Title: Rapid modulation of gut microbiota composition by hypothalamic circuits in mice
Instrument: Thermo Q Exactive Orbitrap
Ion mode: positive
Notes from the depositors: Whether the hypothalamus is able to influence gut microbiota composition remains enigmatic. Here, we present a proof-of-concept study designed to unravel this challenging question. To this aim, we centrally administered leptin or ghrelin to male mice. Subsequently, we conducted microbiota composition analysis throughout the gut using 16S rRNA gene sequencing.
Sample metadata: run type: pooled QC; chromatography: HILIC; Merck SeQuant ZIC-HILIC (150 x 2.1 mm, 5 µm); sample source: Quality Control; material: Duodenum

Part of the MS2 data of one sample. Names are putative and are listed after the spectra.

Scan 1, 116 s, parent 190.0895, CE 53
strong (>30%): 58.9953 [C2H3S+ (C6H13NO2 lost)] 86.0965 [C5H12N+ (C3H4O2S lost)] 173.0631 [C8H13O2S+ (NH3 lost)] 190.0895 [C8H16NO2S+ (precursor)]
medium (5-30%): 59.0495 [C3H7O+ (C5H9NOS lost)] 67.0543 [C5H7+ (C3H9NO2S lost)] 69.0700 [C5H9+ (C3H7NO2S lost)] 76.0215 [C2H6NS+ (C6H10O2 lost)] 86.0059 [C3H4NS+ (C5H12O2 lost)] 86.9901 [C3H3OS+ (C5H13NO lost)] 92.0033 101.0422 [C5H9S+ (C3H7NO2 lost)] 144.0482 [C6H10NOS+ (C2H6O lost)] 144.0843 [C7H14NS+ (CH2O2 lost)]
Scan 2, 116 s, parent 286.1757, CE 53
strong (>30%): 55.0546 [C4H7+] 58.0655 [C3H8N+] 112.1121 [C7H14N+ (C6H10N2O4 lost)] 187.1079 [C8H15N2O3+ (C5H9NO lost)] 286.1761 [C13H24N3O4+ (precursor)]
medium (5-30%): 67.0543 [C5H7+] 70.0653 [C4H8N+] 84.0808 [C5H10N+] 95.0856 [C7H11+ (C6H13N3O4 lost)] 110.0602 [C6H8NO+ (C7H16N2O3 lost)] 115.0543 [C9H7+ (C4H17N3O4 lost)] 151.0756 [C9H11O2+ (C4H13N3O2 lost)] 169.1335 [C9H17N2O+ (C4H7NO3 lost)] 197.1290 [C10H17N2O2+ (C3H7NO2 lost)]
Scan 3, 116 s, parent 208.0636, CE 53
strong (>30%): 58.9953 [C2H3S+ (C5H11NO4 lost)] 84.0443 [C4H6NO+ (C3H8O3S lost)] 85.0106 [C4H5S+ (C3H9NO4 lost)] 148.0427 [C5H10NO2S+ (C2H4O2 lost)] 176.0376 [C6H10NO3S+ (CH4O lost)]
medium (5-30%): 59.0496 [C3H7O+ (C4H7NO3S lost)] 61.0110 [C2H5S+ (C5H9NO4 lost)] 86.0059 [C3H4NS+ (C4H10O4 lost)] 102.0376 [C4H8NS+ (C3H6O4 lost)] 104.0711 [C4H10NO2+ (C3H4O2S lost)] 130.0328 [C5H8NOS+ (C2H6O3 lost)] 144.0481 [C6H10NOS+ (CH2O2 + H2O lost)] 162.0583 [C6H12NO2S+ (CH2O2 lost)] 190.0538 [C7H12NO3S+ (H2O lost)]
Scan 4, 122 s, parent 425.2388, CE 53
strong (>30%): 70.0653 [C4H8N+] 213.1235 [C10H17N2O3+]
medium (5-30%): 55.0546 [C4H7+] 72.0809 [C4H10N+] 92.0039 116.0707 [C5H10NO2+]
weak (<5%): 57.0576 213.1447 310.1779 312.1916 425.2379 [C20H33N4O6+ (precursor)]
Scan 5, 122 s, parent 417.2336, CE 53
strong (>30%): 74.0601 [C3H8NO+] 86.0965 [C5H12N+] 328.1871 [C15H26N3O5+ (C3H7NO2 lost)]
medium (5-30%): 56.0499 [C3H6N+] 61.0111 69.0702 [C5H9+] 70.0654 [C4H8N+] 86.0601 [C4H8NO+] 114.0549 [C5H8NO2+] 203.1411 [C12H17N3+•] 298.1763 [C14H24N3O4+ (C4H9NO3 lost)] 300.1920 [C14H26N3O4+ (C4H7NO3 lost)] 310.1762 [C15H24N3O4+ (C3H9NO3 lost)] 399.2235 [C18H31N4O6+ (H2O lost)]
Scan 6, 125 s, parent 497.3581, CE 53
strong (>30%): 480.3326 [C27H46NO6+ (NH3 lost)]
medium (5-30%): 55.0546 [C4H7+] 67.0544 [C5H7+] 79.0543 [C6H7+] 81.0699 [C6H9+] 90.0551 [C3H8NO2+] 91.0543 [C7H7+] 92.0043 93.0700 [C7H9+] 105.0698 [C8H9+] 119.0855 [C9H11+] 155.0857 [C12H11+] 209.1328 [C16H17+] 462.3229 [C27H44NO5+ (H2O + NH3 lost)]
Scan 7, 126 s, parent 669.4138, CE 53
strong (>30%): 91.0543 [C7H7+] 539.3516 [C29H51N2O5S+ (C6H10O3 lost)] 669.4158 [C35H61N2O8S+ (precursor)]
medium (5-30%): 61.0109 [C2H5S+] 67.0545 [C5H7+] 72.0445 [C3H6NO+] 79.0543 [C6H7+] 81.0699 [C6H9+] 93.0701 [C7H9+] 102.0373 [C4H8NS+] 105.0700 [C8H9+] 128.0624 [C10H8+•] 129.0697 [C10H9+] 149.0745 [C5H13N2OS+]
Scan 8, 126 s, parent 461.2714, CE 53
strong (>30%): 72.0808 [C4H10N+] 185.0921 [C8H13N2O3+] 355.1975 [C16H27N4O5+ (C3H10N2O2 lost)] 444.2454 [C19H34N5O7+ (NH3 lost)]
medium (5-30%): 55.0547 [C4H7+] 86.0601 [C4H8NO+] 114.0551 [C5H8NO2+] 115.0864 [C5H11N2O+] 143.1179 [C7H15N2O+] 256.1292 [C11H18N3O4+] 327.1666 [C14H23N4O5+ (C5H14N2O2 lost)] 426.2352 [C19H32N5O6+ (H2O + NH3 lost)]
weak (<5%): 143.0816 [C6H11N2O2+] 422.3154
Scan 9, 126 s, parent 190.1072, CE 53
strong (>30%): 69.0701 [C5H9+ (C3H7NO4 lost)] 76.0394 [C2H6NO2+ (C6H10O2 lost)] 172.0971 [C8H14NO3+ (H2O lost)]
medium (5-30%): 58.9952 59.0496 [C3H7O+ (C5H9NO3 lost)] 86.0963 [C5H12N+ (C3H4O4 lost)] 92.0030 94.0308 99.0027 114.0806
Scan 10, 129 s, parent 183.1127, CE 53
strong (>30%): 96.0444 [C5H6NO+ (C4H9NO lost)] 100.0758 [C5H10NO+ (C4H5NO lost)] 119.0605 [C7H7N2+ (C2H8O2 lost)] 124.0758 [C7H10NO+ (C2H5NO lost)] 149.0712 [C8H9N2O+ (CH6O lost)] 165.0661
medium (5-30%): 56.0499 [C3H6N+ (C6H9NO2 lost)] 68.0496 [C4H6N+ (C5H9NO2 lost)] 92.0040 123.0917 [C7H11N2+ (C2H4O2 lost)] 141.1024 [C7H13N2O+ (C2H2O lost)] 147.0555 148.0637 183.1121 [C9H15N2O2+ (precursor)]
Scan 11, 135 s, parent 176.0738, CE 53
strong (>30%): 58.9953 [C2H3S+ (C5H11NO2 lost)] 72.0808 [C4H10N+ (C3H4O2S lost)] 87.0266 [C4H7S+ (C3H7NO2 lost)] 92.0012 159.0481 [C7H11O2S+ (NH3 lost)] 176.0746 [C7H14NO2S+ (precursor)]
medium (5-30%): 77.9759 79.0541 [C6H7+ (CH7NO2S lost)] 82.9730 94.8919 105.0013 [C3H5O2S+ (C4H9N lost)] 129.1049 130.0687 [C6H12NS+ (CH2O2 lost)]
Scan 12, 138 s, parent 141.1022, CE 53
strong (>30%): 72.0808 [C4H10N+ (C3H3NO lost)] 100.0757 [C5H10NO+ (C2H3N lost)]
medium (5-30%): 55.0546 [C4H7+ (C3H6N2O lost)] 58.0291 [C2H4NO+ (C5H9N lost)] 92.0012 141.1020 [C7H13N2O+ (precursor)]
weak (<5%): 69.0338 71.9082 113.1074 [C6H13N2+ (CO lost)]

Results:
1 (190.0895): Likely formula C8H15NO2S ([M+H]+, ion C8H16NO2S+). Likely class: Carboxylic acids and derivatives. Estimated probability 0.96.
Possible structures for C8H15NO2S [M+H]+ (probability): 0.35 2-(2-methylpropyl)-1,3-thiazolidine-4-carboxylic acid, CC(C)CC1NC(C(=O)O)CS1; 0.17 2-butyl-1,3-thiazolidine-4-carboxylic acid, CCCCC1NC(C(=O)O)CS1; 0.03 2-butan-2-yl-1,3-thiazolidine-4-carboxylic acid, CCC(C)C1NC(C(=O)O)CS1; 0.45 something else
2 (286.1757): Best ion formula, uncertain: C13H24N3O4+. This ion alone may not settle the call. Estimated probability 0.71.
3 (208.0636): Likely formula C7H13NO4S ([M+H]+, ion C7H14NO4S+). Likely class: Carboxylic acids and derivatives. Estimated probability 0.99.
Possible structures for C7H13NO4S [M+H]+ (probability): 0.06 COC(C)C(=O)NC(CS)C(=O)O (in silico); 0.05 CC(CC(=O)O)NC(CS)C(=O)O (in silico); 0.89 something else
4 (425.2388): Likely formula C20H32N4O6 ([M+H]+, ion C20H33N4O6+). Likely class: Polypeptides.
Possible structures for C20H32N4O6 [M+H]+ (probability): 0.17 CC(=O)NC(C)C(=O)NC(C(=O)N1CCCC1C(=O)N1CCCC1C(=O)O)C(C)C (in silico); 0.83 something else
5 (417.2336): Likely formula C18H32N4O7 ([M+H]+, ion C18H33N4O7+). Likely class: Carboxylic acids and derivatives.
Possible structures for C18H32N4O7 [M+H]+ (probability): 0.17 CCC(C)C(NC(=O)C(NC(=O)C(C)NC(C)=O)C(C)O)C(=O)NC(C)C(=O)O (in silico); 0.83 something else
6 (497.3581): Likely formula C27H45NO6 ([M+NH4]+, ion C27H49N2O6+). Likely class: Steroids and steroid derivatives. Estimated probability 0.97.
7 (669.4138): Likely formula C35H60N2O8S ([M+H]+, ion C35H61N2O8S+). Estimated probability 0.92.
Possible structures for C35H60N2O8S [M+H]+ (probability): 0.17 CC(CCC(=O)SCCNC(=O)CCNC(=O)C(O)C(C)(C)CO)C1CCC2C3C(O)CC4CC(O)CCC4(C)C3CC(O)C12C (in silico); 0.83 something else
8 (461.2714): Likely formula C19H33N5O7 ([M+NH4]+, ion C19H37N6O7+). Likely class: Carboxylic acids and derivatives.
Possible structures for C19H33N5O7 [M+NH4]+ (probability): 0.15 CC(=O)NC(C)C(=O)NC(C)C(=O)NC(C)C(=O)NC(C(=O)NC(C)C(=O)O)C(C)C (in silico); 0.85 something else
9 (190.1072): Composition C8H16NO4+; not identified further. Likely class: Carboxylic acids and derivatives.
10 (183.1127): Composition C9H15N2O2+; not identified further. Estimated probability 0.99.
Possible structures for C9H14N2O2 [M+H]+ (probability): 0.08 CC(=O)NCCCN1CC=CC1=O (in silico); 0.03 CC#CC(=O)NCCCNC(C)=O (in silico); 0.89 something else
11 (176.0738): Likely formula C7H13NO2S ([M+H]+, ion C7H14NO2S+). Likely class: Carboxylic acids and derivatives.
Possible structures for C7H13NO2S [M+H]+ (probability): 0.09 2-propyl-1,3-thiazolidine-4-carboxylic acid, CCCC1NC(C(=O)O)CS1; 0.07 2-propan-2-yl-1,3-thiazolidine-4-carboxylic acid, CC(C)C1NC(C(=O)O)CS1; 0.84 something else
12 (141.1022): Composition C7H13N2O+; not identified further. Estimated probability 0.99.
